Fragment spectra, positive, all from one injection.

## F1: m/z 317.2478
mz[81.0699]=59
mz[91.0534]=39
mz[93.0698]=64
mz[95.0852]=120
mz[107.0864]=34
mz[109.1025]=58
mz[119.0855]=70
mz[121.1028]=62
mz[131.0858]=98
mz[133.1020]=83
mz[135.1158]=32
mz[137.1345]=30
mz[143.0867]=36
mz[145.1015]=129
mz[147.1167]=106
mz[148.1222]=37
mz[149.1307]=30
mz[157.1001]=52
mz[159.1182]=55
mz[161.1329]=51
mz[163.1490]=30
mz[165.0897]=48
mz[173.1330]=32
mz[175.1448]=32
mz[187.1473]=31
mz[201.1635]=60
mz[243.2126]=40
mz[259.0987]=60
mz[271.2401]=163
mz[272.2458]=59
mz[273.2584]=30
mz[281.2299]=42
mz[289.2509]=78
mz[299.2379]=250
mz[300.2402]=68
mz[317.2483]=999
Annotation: Ion formula C21H33O2+; adduct and structure open. RT 577 s.
Candidates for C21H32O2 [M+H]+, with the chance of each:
5beta-pregnan-3,20-dione, CC(=O)C1CCC2C3CCC4CC(=O)CCC4(C)C3CCC12C: 0.24
pregnenolone, CC(=O)C1CCC2C3CC=C4CC(O)CCC4(C)C3CCC12C: 0.03
something else: 0.73
Assigned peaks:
81.0699 C6H9+
91.0534 C7H7+
93.0698 C7H9+
95.0852 C7H11+
107.0864 C8H11+
119.0855 C9H11+
131.0858 C10H11+
133.1020 C10H13+
145.1015 C11H13+
147.1167 C11H15+
161.1329 C12H17+
163.1490 C12H19+
173.1330 C13H17+
187.1473 C14H19+
201.1635 C15H21+
273.2584 C20H33+ (loss of CO2)
299.2379 C21H31O+ (loss of H2O)
317.2483 C21H33O2+ precursor

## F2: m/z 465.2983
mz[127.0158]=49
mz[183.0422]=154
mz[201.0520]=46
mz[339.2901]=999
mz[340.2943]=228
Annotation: Ion C23H46O7P+, likely [M+H]+ of C23H45O7P; structure open. Class: Glycerophospholipids. RT 533 s.
Candidates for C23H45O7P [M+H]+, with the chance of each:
CCCCCCCCC=CCCCCCCCC(=O)OCC(O)COP(=O)(O)OCC: 0.48
CCCCCCCCC=CCCCCCCCC(=O)OCC(O)COP(=O)(OC)OC: 0.19
something else: 0.33
Assigned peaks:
127.0158 C2H8O4P+
183.0422 C5H12O5P+
201.0520 C5H14O6P+
339.2901 C21H39O3+

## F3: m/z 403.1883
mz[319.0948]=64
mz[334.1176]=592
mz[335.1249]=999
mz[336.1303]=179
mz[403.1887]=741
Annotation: Ion C24H28NaO4+, likely [M+Na]+ of C24H28O4; structure open. RT 560 s.
Candidates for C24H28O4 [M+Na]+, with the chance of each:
Ponfolin, C=CC(C)(C)Oc1c2c(c(C(C)(C)C=C)c3oc(=O)ccc13)OC(C)(C)C=C2: 0.26
Clausarin, C=CC(C)(C)c1cc2c(O)c3c(c(C(C)(C)C=C)c2oc1=O)OC(C)(C)C=C3: 0.04
something else: 0.70
Assigned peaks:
319.0948 C18H16NaO4+ (loss of C6H12)
334.1176 C19H19NaO4+•
335.1249 C19H20NaO4+ (loss of C5H8)
403.1887 C24H28NaO4+ precursor

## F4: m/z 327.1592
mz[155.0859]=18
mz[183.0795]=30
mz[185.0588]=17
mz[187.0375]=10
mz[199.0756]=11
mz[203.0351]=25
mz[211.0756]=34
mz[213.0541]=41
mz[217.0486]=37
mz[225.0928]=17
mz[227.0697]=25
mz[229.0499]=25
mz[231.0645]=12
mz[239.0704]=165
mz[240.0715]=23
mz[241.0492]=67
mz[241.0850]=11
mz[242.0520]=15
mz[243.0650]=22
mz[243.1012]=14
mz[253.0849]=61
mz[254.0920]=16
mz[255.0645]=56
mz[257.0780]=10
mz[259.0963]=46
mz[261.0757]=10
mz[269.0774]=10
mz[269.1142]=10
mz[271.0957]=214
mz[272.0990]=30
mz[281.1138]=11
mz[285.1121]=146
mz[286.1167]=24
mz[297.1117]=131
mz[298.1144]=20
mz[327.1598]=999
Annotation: Ion C20H23O4+, likely [M+H]+ of C20H22O4; structure open. RT 536 s.
Candidates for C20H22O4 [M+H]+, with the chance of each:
Dentatin, C=CC(C)(C)c1c2c(c(OC)c3ccc(=O)oc13)C=CC(C)(C)O2: 0.29
C=CC(C)(C)c1c(OC)c2c(c3ccc(=O)oc13)OC(C)(C)C=C2: 0.17
something else: 0.54
Assigned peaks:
155.0859 C12H11+
183.0795 C13H11O+
185.0588 C12H9O2+
199.0756 C13H11O2+
211.0756 C14H11O2+
213.0541 C13H9O3+
217.0486 C12H9O4+
227.0697 C14H11O3+
229.0499 C13H9O4+ (loss of C7H14)
231.0645 C13H11O4+ (loss of C7H12)
239.0704 C15H11O3+ (loss of C5H12O)
241.0492 C14H9O4+ (loss of C6H14)
241.0850 C15H13O3+ (loss of C5H10O)
243.0650 C14H11O4+ (loss of C6H12)
243.1012 C15H15O3+ (loss of C5H8O)
253.0849 C16H13O3+ (loss of C4H10O)
255.0645 C15H11O4+ (loss of C5H12)
259.0963 C15H15O4+ (loss of C5H8)
271.0957 C16H15O4+ (loss of C4H8)
285.1121 C17H17O4+ (loss of C3H6)
297.1117 C18H17O4+ (loss of C2H6)
327.1598 C20H23O4+ precursor

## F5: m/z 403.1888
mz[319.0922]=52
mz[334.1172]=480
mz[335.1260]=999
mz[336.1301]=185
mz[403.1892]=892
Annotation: Ion C24H28NaO4+, likely [M+Na]+ of C24H28O4; structure open. RT 558 s.
Candidates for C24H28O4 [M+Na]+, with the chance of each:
Ponfolin, C=CC(C)(C)Oc1c2c(c(C(C)(C)C=C)c3oc(=O)ccc13)OC(C)(C)C=C2: 0.26
Clausarin, C=CC(C)(C)c1cc2c(O)c3c(c(C(C)(C)C=C)c2oc1=O)OC(C)(C)C=C3: 0.04
something else: 0.70
Assigned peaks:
334.1172 C19H19NaO4+•
335.1260 C19H20NaO4+ (loss of C5H8)
403.1892 C24H28NaO4+ precursor

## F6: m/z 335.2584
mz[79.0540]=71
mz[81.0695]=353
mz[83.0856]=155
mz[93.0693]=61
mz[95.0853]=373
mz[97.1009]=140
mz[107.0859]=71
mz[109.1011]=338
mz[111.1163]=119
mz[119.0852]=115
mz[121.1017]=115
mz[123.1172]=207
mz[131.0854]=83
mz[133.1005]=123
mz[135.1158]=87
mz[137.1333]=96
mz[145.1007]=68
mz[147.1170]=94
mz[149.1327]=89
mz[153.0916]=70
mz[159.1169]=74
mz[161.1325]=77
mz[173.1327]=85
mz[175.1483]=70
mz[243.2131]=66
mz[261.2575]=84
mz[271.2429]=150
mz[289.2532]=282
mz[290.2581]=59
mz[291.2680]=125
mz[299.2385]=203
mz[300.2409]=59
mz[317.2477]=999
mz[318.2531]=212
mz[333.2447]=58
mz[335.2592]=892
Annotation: Ion formula C21H35O3+; adduct and structure open. RT 577 s.
Assigned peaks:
79.0540 C6H7+
81.0695 C6H9+
83.0856 C6H11+
93.0693 C7H9+
95.0853 C7H11+
97.1009 C7H13+
107.0859 C8H11+
109.1011 C8H13+
111.1163 C8H15+
119.0852 C9H11+
121.1017 C9H13+
123.1172 C9H15+
131.0854 C10H11+
133.1005 C10H13+
135.1158 C10H15+
137.1333 C10H17+
145.1007 C11H13+
147.1170 C11H15+
149.1327 C11H17+
153.0916 C9H13O2+
159.1169 C12H15+
161.1325 C12H17+
173.1327 C13H17+
175.1483 C13H19+
261.2575 C19H33+ (loss of C2H2O3)
271.2429 C20H31+ (loss of CH2O2 + H2O)
289.2532 C20H33O+ (loss of CH2O2)
291.2680 C20H35O+ (loss of CO2)
299.2385 C21H31O+ (loss of 2 H2O)
317.2477 C21H33O2+ (loss of H2O)
335.2592 C21H35O3+ precursor

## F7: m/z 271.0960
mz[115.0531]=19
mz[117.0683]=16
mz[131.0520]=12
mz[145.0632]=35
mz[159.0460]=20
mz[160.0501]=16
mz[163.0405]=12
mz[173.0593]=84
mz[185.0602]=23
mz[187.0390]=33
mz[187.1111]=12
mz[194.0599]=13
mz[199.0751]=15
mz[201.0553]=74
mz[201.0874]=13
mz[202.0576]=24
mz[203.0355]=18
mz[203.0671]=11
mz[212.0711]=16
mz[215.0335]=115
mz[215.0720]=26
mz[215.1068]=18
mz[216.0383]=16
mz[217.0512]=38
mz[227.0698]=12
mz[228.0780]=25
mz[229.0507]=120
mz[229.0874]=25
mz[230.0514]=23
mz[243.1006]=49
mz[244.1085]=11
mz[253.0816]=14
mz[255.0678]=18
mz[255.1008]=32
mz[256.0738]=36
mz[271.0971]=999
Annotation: Ion C16H15O4+, likely [M+H]+ of C16H14O4; structure open. RT 554 s.
Assigned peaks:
173.0593 C11H9O2+ (loss of C5H6O2)
185.0602 C12H9O2+ (loss of C4H6O2)
187.0390 C11H7O3+ (loss of C5H8O)
187.1111 C13H15O+ (loss of C3O3)
199.0751 C13H11O2+ (loss of C3H4O2)
201.0553 C12H9O3+ (loss of C4H6O)
215.0335 C12H7O4+ (loss of C4H8)
215.1068 C14H15O2+ (loss of C2O2)
227.0698 C14H11O3+ (loss of C2H4O)
228.0780 C14H12O3+•
229.0507 C13H9O4+ (loss of C3H6)
243.1006 C15H15O3+ (loss of CO)
256.0738 C15H12O4+•
271.0971 C16H15O4+ precursor

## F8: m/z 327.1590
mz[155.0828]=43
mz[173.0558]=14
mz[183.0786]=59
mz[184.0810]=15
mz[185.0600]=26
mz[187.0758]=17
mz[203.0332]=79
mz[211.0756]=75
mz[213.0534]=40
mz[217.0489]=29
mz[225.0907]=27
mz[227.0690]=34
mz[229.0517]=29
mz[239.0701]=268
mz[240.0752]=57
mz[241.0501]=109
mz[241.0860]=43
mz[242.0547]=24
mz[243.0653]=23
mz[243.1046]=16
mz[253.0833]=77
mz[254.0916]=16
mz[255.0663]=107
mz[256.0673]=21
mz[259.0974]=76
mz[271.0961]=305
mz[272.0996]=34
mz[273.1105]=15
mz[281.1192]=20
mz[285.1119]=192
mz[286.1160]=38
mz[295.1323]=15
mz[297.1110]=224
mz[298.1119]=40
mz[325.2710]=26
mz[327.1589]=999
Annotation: Ion C20H23O4+, likely [M+H]+ of C20H22O4; structure open. RT 572 s.
Candidates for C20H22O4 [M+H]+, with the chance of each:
Dentatin, C=CC(C)(C)c1c2c(c(OC)c3ccc(=O)oc13)C=CC(C)(C)O2: 0.29
C=CC(C)(C)c1c(OC)c2c(c3ccc(=O)oc13)OC(C)(C)C=C2: 0.17
something else: 0.54
Assigned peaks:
185.0600 C12H9O2+
187.0758 C12H11O2+
203.0332 C11H7O4+
211.0756 C14H11O2+
217.0489 C12H9O4+
225.0907 C15H13O2+
239.0701 C15H11O3+ (loss of C5H12O)
241.0501 C14H9O4+ (loss of C6H14)
241.0860 C15H13O3+ (loss of C5H10O)
243.0653 C14H11O4+ (loss of C6H12)
255.0663 C15H11O4+ (loss of C5H12)
259.0974 C15H15O4+ (loss of C5H8)
271.0961 C16H15O4+ (loss of C4H8)
285.1119 C17H17O4+ (loss of C3H6)
295.1323 C19H19O3+ (loss of CH4O)
297.1110 C18H17O4+ (loss of C2H6)
327.1589 C20H23O4+ precursor

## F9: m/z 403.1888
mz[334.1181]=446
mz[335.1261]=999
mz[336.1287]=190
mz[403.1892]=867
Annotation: Ion C24H28NaO4+, likely [M+Na]+ of C24H28O4; structure open. RT 557 s.
Candidates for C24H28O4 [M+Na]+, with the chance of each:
Ponfolin, C=CC(C)(C)Oc1c2c(c(C(C)(C)C=C)c3oc(=O)ccc13)OC(C)(C)C=C2: 0.26
Clausarin, C=CC(C)(C)c1cc2c(O)c3c(c(C(C)(C)C=C)c2oc1=O)OC(C)(C)C=C3: 0.04
something else: 0.70
Assigned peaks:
334.1181 C19H19NaO4+•
335.1261 C19H20NaO4+ (loss of C5H8)
403.1892 C24H28NaO4+ precursor

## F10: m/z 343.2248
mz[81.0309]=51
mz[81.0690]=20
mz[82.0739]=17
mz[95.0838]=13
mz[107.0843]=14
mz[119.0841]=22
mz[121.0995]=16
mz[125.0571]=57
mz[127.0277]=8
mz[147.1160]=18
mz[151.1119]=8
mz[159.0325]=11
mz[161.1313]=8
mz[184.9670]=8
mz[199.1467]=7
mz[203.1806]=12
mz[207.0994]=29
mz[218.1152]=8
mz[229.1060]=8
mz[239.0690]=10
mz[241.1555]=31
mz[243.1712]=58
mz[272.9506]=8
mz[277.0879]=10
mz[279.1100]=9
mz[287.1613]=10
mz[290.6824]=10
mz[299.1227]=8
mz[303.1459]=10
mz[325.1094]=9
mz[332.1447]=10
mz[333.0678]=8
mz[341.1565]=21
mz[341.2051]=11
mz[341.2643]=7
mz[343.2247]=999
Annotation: Ion formula C20H32NaO3+; adduct and structure open. RT 511 s.
Assigned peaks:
81.0309 C3H6NaO+
81.0690 C6H9+
125.0571 C5H10NaO2+
147.1160 C11H15+
151.1119 C10H15O+
207.0994 C10H16NaO3+
241.1555 C15H22NaO+
243.1712 C15H24NaO+
287.1613 C16H24NaO3+ (loss of C4H8)
343.2247 C20H32NaO3+ precursor

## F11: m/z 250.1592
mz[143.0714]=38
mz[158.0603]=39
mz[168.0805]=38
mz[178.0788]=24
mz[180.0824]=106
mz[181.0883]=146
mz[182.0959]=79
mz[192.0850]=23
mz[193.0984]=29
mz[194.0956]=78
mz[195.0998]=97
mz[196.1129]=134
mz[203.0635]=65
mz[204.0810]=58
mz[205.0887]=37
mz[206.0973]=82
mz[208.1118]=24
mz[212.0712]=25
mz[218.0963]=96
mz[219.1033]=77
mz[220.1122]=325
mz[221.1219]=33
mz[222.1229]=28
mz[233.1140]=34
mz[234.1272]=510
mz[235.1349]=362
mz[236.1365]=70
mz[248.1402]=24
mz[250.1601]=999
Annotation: Ion formula C18H20N+; adduct and structure open. RT 547 s.
Assigned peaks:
168.0805 C12H10N+ (loss of C6H10)
181.0883 C13H11N+•
182.0959 C13H12N+ (loss of C5H8)
194.0956 C14H12N+ (loss of C4H8)
196.1129 C14H14N+ (loss of C4H6)
206.0973 C15H12N+ (loss of C3H8)
208.1118 C15H14N+ (loss of C3H6)
220.1122 C16H14N+ (loss of C2H6)
234.1272 C17H16N+ (loss of CH4)
235.1349 C17H17N+•
250.1601 C18H20N+ precursor

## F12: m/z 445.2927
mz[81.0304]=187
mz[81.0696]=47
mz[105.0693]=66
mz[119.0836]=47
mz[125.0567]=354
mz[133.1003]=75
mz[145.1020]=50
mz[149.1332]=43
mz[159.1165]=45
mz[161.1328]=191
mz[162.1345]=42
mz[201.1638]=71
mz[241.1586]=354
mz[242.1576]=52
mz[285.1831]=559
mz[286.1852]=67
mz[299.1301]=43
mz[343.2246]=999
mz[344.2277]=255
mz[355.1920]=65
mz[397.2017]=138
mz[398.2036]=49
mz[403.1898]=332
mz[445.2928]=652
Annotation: Ion C25H42NaO5+, likely [M+Na]+ of C25H42O5; structure open. Class: Prenol lipids. RT 512 s.
Assigned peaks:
81.0304 C3H6NaO+
81.0696 C6H9+
105.0693 C8H9+
125.0567 C5H10NaO2+
133.1003 C10H13+
145.1020 C11H13+
149.1332 C11H17+
159.1165 C12H15+
161.1328 C12H17+
201.1638 C15H21+
241.1586 C17H21O+
285.1831 C17H26NaO2+
343.2246 C20H32NaO3+
445.2928 C25H42NaO5+ precursor

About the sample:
Species: Citrus sinensis
MS platform: maXis 4G
Study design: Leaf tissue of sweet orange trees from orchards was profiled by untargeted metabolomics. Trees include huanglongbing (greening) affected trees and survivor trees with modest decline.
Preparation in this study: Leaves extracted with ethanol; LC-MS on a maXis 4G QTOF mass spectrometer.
Extract: ethanol
Material: leaf
Method: maXis 4G LC-MS
Project: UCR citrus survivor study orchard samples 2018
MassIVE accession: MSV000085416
